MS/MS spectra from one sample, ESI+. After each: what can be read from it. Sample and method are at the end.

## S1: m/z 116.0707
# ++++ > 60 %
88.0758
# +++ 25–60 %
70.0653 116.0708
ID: Likely formula C5H9NO2 ([M+H]+, ion C5H10NO2+). Elutes at 71 s. CE 30.
Assigned peaks: 70.0653 C4H8N+ (CH2O2 lost); 88.0758 C4H10NO+ (CO lost); 116.0708 C5H10NO2+ precursor
Possible structures for C5H9NO2 [M+H]+ (probability): 3-methylmorpholin-2-one, CC1NCCOC1=O, p=0.16; N-ethenyl-N-(2-hydroxyethyl)formamide, C=CN(C=O)CCO, p=0.05; N-formyl-N-propylformamide, CCCN(C=O)C=O, p=0.04; N-Formylmorpholine, O=CN1CCOCC1, p=0.04; 2,4-dimethyl-1,3-oxazolidin-5-one, CC1NC(C)C(=O)O1, p=0.03; not listed, p=0.68

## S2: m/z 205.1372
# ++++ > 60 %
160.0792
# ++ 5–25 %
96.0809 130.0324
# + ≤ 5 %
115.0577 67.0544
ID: Best ion formula, uncertain: C9H21N2OS+. Elutes at 72 s. CE 30.
Assigned peaks: 67.0544 C5H7+; 96.0809 C6H10N+; 115.0577 C6H11S+ (C3H10N2O lost); 160.0792 C7H14NOS+ (C2H7N lost)

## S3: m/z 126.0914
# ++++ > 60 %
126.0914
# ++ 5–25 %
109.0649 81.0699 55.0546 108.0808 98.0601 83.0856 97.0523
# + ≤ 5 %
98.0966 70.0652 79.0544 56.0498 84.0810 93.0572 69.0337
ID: Likely formula C7H11NO ([M+H]+, ion C7H12NO+). Elutes at 72 s. CE 30.
Assigned peaks: 55.0546 C4H7+ (C3H5NO lost); 56.0498 C3H6N+ (C4H6O lost); 69.0337 C4H5O+ (C3H7N lost); 70.0652 C4H8N+ (C3H4O lost); 79.0544 C6H7+ (CH5NO lost); 81.0699 C6H9+ (CH3NO lost); 83.0856 C6H11+ (HNCO lost); 84.0810 C5H10N+ (C2H2O lost); 98.0601 C5H8NO+ (C2H4 lost); 98.0966 C6H12N+ (CO lost); 108.0808 C7H10N+ (H2O lost); 109.0649 C7H9O+ (NH3 lost); 126.0914 C7H12NO+ precursor
Possible structures for C7H11NO [M+H]+ (probability): 4-ethyl-3-methyl-1,2-dihydropyrrol-5-one, CCC1=C(C)CNC1=O, p=0.17; 4-propyl-1,2-dihydropyrrol-5-one, CCCC1=CCNC1=O, p=0.08; not listed, p=0.75

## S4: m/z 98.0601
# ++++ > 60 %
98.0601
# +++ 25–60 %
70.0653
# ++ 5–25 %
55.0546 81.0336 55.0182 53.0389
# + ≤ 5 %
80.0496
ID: Ion formula C5H8NO+; adduct and structure open. May be an in-source fragment. Elutes at 73 s. CE 30.
Assigned peaks: 53.0389 C4H5+ (CH3NO lost); 55.0182 C3H3O+ (C2H5N lost); 55.0546 C4H7+ (HNCO lost); 70.0653 C4H8N+ (CO lost); 80.0496 C5H6N+ (H2O lost); 81.0336 C5H5O+ (NH3 lost); 98.0601 C5H8NO+ precursor

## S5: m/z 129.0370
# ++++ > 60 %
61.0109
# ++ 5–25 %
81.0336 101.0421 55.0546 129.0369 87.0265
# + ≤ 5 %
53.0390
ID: Ion formula C6H9OS+; adduct and structure open. Elutes at 73 s. CE 30.
Assigned peaks: 53.0390 C4H5+ (C2H4OS lost); 55.0546 C4H7+ (C2H2OS lost); 61.0109 C2H5S+ (C4H4O lost); 81.0336 C5H5O+ (CH4S lost); 87.0265 C4H7S+ (C2H2O lost); 101.0421 C5H9S+ (CO lost); 129.0369 C6H9OS+ precursor

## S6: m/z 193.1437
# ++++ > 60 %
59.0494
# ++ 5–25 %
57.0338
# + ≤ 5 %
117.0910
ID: Likely formula C9H20O4 ([M+H]+, ion C9H21O4+). Class: Organooxygen compounds. Elutes at 70 s. CE 30.
Assigned peaks: 57.0338 C3H5O+; 59.0494 C3H7O+; 117.0910 C6H13O2+ (C3H8O2 lost)
Possible structures for C9H20O4 [M+H]+ (probability): 3-[3-(3-hydroxypropoxy)propoxy]propan-1-ol, OCCCOCCCOCCCO, p=0.15; 2-[2-(2-hydroxypropoxy)propoxy]propan-1-ol, CC(O)COC(C)COC(C)CO, p=0.07; not listed, p=0.78

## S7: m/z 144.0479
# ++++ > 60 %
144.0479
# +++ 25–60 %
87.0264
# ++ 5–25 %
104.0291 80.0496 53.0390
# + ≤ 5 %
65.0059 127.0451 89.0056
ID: Ion formula C6H10NOS+; adduct and structure open. Elutes at 69 s. CE 30.
Assigned peaks: 53.0390 C4H5+ (C2H5NOS lost); 65.0059 CH5OS+ (C5H5N lost); 80.0496 C5H6N+ (CH4OS lost); 87.0264 C4H7S+ (C2H3NO lost); 89.0056 C3H5OS+ (C3H5N lost); 144.0479 C6H10NOS+ precursor

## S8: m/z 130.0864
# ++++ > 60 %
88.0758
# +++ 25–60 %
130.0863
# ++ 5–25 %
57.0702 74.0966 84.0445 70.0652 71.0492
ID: Ion formula C6H12NO2+; adduct and structure open. Elutes at 72 s. CE 30.
Assigned peaks: 57.0702 C4H9+ (C2H3NO2 lost); 70.0652 C4H8N+ (C2H4O2 lost); 71.0492 C4H7O+ (C2H5NO lost); 74.0966 C4H12N+ (C2O2 lost); 84.0445 C4H6NO+ (C2H6O lost); 88.0758 C4H10NO+ (C2H2O lost); 130.0863 C6H12NO2+ precursor

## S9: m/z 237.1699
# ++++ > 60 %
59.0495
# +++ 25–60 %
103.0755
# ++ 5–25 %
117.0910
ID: Likely formula C11H24O5 ([M+H]+, ion C11H25O5+). Class: Organooxygen compounds. Elutes at 69 s. CE 30.
Assigned peaks: 59.0495 C3H7O+; 103.0755 C5H11O2+; 117.0910 C6H13O2+

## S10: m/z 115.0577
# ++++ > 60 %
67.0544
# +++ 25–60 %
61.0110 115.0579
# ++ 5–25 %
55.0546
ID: Ion formula C6H11S+; adduct and structure open. May be an in-source fragment. Elutes at 72 s. CE 30.
Assigned peaks: 55.0546 C4H7+ (C2H4S lost); 61.0110 C2H5S+ (C4H6 lost); 67.0544 C5H7+ (CH4S lost); 115.0579 C6H11S+ precursor

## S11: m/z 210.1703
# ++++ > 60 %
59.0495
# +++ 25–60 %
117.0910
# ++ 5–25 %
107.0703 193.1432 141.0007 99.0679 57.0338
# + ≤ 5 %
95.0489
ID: Likely formula C9H20O4 ([M+NH4]+, ion C9H24NO4+). Class: Organooxygen compounds. Elutes at 70 s. CE 30.
Assigned peaks: 57.0338 C3H5O+; 59.0495 C3H7O+; 95.0489 C6H7O+; 107.0703 C4H11O3+; 117.0910 C6H13O2+ (C3H11NO2 lost); 193.1432 C9H21O4+ (NH3 lost)
Possible structures for C9H20O4 [M+NH4]+ (probability): 1-[2-(2-hydroxypropoxy)propoxy]propan-2-ol, CC(O)COCC(C)OCC(C)O, p=0.14; 3-[3-(3-hydroxypropoxy)propoxy]propan-1-ol, OCCCOCCCOCCCO, p=0.12; 2-[2-(2-hydroxypropoxy)propoxy]propan-1-ol, CC(O)COC(C)COC(C)CO, p=0.07; not listed, p=0.67

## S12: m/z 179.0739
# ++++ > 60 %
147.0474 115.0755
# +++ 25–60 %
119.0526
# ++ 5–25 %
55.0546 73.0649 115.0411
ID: Likely formula C7H14O3S ([M+H]+, ion C7H15O3S+). Elutes at 73 s. CE 30.
Assigned peaks: 55.0546 C4H7+; 73.0649 C4H9O+; 115.0755 C6H11O2+ (CH4OS lost); 119.0526 C5H11OS+ (C2H4O2 lost); 147.0474 C6H11O2S+ (CH4O lost)
Possible structures for C7H14O3S [M+H]+ (probability): methyl 5-methylsulfinylpentanoate, COC(=O)CCCCS(C)=O, p=0.43; not listed, p=0.57

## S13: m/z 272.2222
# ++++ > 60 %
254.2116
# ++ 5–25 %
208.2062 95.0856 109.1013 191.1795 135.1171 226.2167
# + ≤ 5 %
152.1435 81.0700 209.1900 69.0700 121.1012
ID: Likely formula C15H29NO3 ([M+H]+, ion C15H30NO3+). Elutes at 73 s. CE 30.
Assigned peaks: 69.0700 C5H9+; 81.0700 C6H9+; 95.0856 C7H11+; 109.1013 C8H13+; 121.1012 C9H13+; 135.1171 C10H15+; 152.1435 C10H18N+; 191.1795 C14H23+ (CH7NO3 lost); 208.2062 C14H26N+ (CH2O2 + H2O lost); 209.1900 C14H25O+ (CH5NO2 lost); 226.2167 C14H28NO+ (CH2O2 lost); 254.2116 C15H28NO2+ (H2O lost)
Possible structures for C15H29NO3 [M+H]+ (probability): 15-amino-15-oxopentadecanoic acid, NC(=O)CCCCCCCCCCCCCC(=O)O (in silico), p=0.16; not listed, p=0.84

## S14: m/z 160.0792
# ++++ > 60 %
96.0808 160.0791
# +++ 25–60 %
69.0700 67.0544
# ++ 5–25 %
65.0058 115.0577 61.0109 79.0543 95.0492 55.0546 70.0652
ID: Ion formula C7H14NOS+; adduct and structure open. Elutes at 71 s. CE 30.
Assigned peaks: 55.0546 C4H7+; 61.0109 C2H5S+ (C5H9NO lost); 65.0058 CH5OS+ (C6H9N lost); 67.0544 C5H7+ (C2H7NOS lost); 69.0700 C5H9+ (C2H5NOS lost); 70.0652 C4H8N+ (C3H6OS lost); 79.0543 C6H7+ (CH7NOS lost); 95.0492 C6H7O+ (CH7NS lost); 96.0808 C6H10N+ (CH4OS lost); 115.0577 C6H11S+ (CH3NO lost); 160.0791 C7H14NOS+ precursor

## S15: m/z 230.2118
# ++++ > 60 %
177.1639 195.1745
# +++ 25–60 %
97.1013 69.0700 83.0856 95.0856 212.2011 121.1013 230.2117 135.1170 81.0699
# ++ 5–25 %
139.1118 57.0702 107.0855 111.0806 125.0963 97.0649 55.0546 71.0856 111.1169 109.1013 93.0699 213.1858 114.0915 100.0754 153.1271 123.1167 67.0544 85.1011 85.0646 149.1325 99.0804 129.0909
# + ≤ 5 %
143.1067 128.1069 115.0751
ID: Ion formula C13H28NO2+; adduct and structure open. Class: Fatty Acyls. Elutes at 69 s. CE 30.
Assigned peaks: 55.0546 C4H7+; 57.0702 C4H9+; 67.0544 C5H7+; 69.0700 C5H9+; 71.0856 C5H11+; 81.0699 C6H9+; 83.0856 C6H11+; 85.0646 C5H9O+; 85.1011 C6H13+; 93.0699 C7H9+; 95.0856 C7H11+; 97.0649 C6H9O+; 97.1013 C7H13+; 99.0804 C6H11O+; 100.0754 C5H10NO+; 107.0855 C8H11+; 109.1013 C8H13+; 111.0806 C7H11O+; 111.1169 C8H15+; 114.0915 C6H12NO+; 115.0751 C6H11O2+; 121.1013 C9H13+; 123.1167 C9H15+; 125.0963 C8H13O+; 128.1069 C7H14NO+; 129.0909 C7H13O2+; 135.1170 C10H15+ (C3H13NO2 lost); 143.1067 C8H15O2+ (C5H13N lost); 149.1325 C11H17+ (C2H11NO2 lost); 153.1271 C10H17O+ (C3H11NO lost); 177.1639 C13H21+ (2 H2O + NH3 lost); 195.1745 C13H23O+ (H2O + NH3 lost); 212.2011 C13H26NO+ (H2O lost); 213.1858 C13H25O2+ (NH3 lost); 230.2117 C13H28NO2+ precursor

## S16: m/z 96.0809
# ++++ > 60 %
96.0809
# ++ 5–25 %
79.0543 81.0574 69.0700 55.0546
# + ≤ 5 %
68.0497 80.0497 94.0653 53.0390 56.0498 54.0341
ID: Ion formula C6H10N+; adduct and structure open. May be an in-source fragment. Elutes at 71 s. CE 30.
Assigned peaks: 53.0390 C4H5+ (C2H5N lost); 54.0341 C3H4N+ (C3H6 lost); 55.0546 C4H7+ (C2H3N lost); 56.0498 C3H6N+ (C3H4 lost); 68.0497 C4H6N+ (C2H4 lost); 69.0700 C5H9+ (HCN lost); 79.0543 C6H7+ (NH3 lost); 80.0497 C5H6N+ (CH4 lost); 96.0809 C6H10N+ precursor

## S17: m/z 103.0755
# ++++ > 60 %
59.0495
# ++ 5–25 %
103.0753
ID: Ion formula C5H11O2+; adduct and structure open. May be an in-source fragment. Elutes at 71 s. CE 30.
Assigned peaks: 59.0495 C3H7O+ (C2H4O lost); 103.0753 C5H11O2+ precursor

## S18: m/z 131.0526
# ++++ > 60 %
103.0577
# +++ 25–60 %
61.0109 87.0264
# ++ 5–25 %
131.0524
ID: Ion formula C6H11OS+; adduct and structure open. Elutes at 69 s. CE 30.
Assigned peaks: 61.0109 C2H5S+ (C4H6O lost); 87.0264 C4H7S+ (C2H4O lost); 103.0577 C5H11S+ (CO lost); 131.0524 C6H11OS+ precursor

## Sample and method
Sample origin: Arabidopsis thaliana
Instrument: Thermo Q Exactive HF hybrid Orbitrap
This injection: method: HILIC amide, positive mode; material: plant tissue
Title: Arabidopsis Nit1 knockout metabolomics
